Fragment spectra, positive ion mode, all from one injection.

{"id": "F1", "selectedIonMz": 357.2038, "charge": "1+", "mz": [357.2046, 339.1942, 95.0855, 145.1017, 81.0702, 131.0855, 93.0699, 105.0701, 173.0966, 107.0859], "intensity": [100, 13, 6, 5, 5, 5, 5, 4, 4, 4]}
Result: Likely formula C20H30O4 ([M+Na]+, ion C20H30NaO4+). RT = 9.2 min.
Peak formulas, by exact mass: 81.0702 = C6H9+; 93.0699 = C7H9+; 95.0855 = C7H11+; 105.0701 = C8H9+; 107.0859 = C8H11+; 131.0855 = C10H11+; 145.1017 = C11H13+; 173.0966 = C12H13O+; 339.1942 = C20H28NaO3+ loss of H2O; 357.2046 = C20H30NaO4+ precursor
Ranked candidates for C20H30O4 [M+Na]+: CC1=CC2C3C(CC(C)C4(C=C(C)C(O)C4(O)C1O)C2O)C3(C)C: 0.06; C=C1CC(O)C=C(C)CCC2C(=CCC3OC3(C)C)COC(O)C12: 0.05; none of these: 0.89

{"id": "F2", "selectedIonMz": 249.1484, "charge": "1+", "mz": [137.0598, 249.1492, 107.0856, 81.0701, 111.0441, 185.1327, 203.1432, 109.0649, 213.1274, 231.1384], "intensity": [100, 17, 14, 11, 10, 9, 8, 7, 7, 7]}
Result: Likely formula C15H20O3 ([M+H]+, ion C15H21O3+). RT = 9.2 min.
Peak formulas, by exact mass: 81.0701 = C6H9+; 107.0856 = C8H11+; 109.0649 = C7H9O+; 111.0441 = C6H7O2+; 137.0598 = C8H9O2+; 185.1327 = C14H17+ loss of CH2O2 + H2O; 203.1432 = C14H19O+ loss of CH2O2; 213.1274 = C15H17O+ loss of 2 H2O; 231.1384 = C15H19O2+ loss of H2O; 249.1492 = C15H21O3+ precursor

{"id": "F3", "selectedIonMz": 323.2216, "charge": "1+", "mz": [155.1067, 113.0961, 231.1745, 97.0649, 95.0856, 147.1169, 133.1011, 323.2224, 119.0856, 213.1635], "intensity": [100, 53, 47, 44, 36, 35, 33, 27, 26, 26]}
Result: Tentative composition C19H31O4+. RT = 9.3 min.
Peak formulas, by exact mass: 95.0856 = C7H11+; 97.0649 = C6H9O+; 113.0961 = C7H13O+; 119.0856 = C9H11+; 133.1011 = C10H13+; 147.1169 = C11H15+; 155.1067 = C9H15O2+; 213.1635 = C16H21+; 231.1745 = C16H23O+ loss of C3H8O3; 323.2224 = C19H31O4+ precursor

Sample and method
Source given for the study: Ocean Environmental Samples
Acquired on: Q Exactive
Sample: method: Q Exactive
Data set: 220420 EcoHABMBARI0421 EnvMetabOrbi
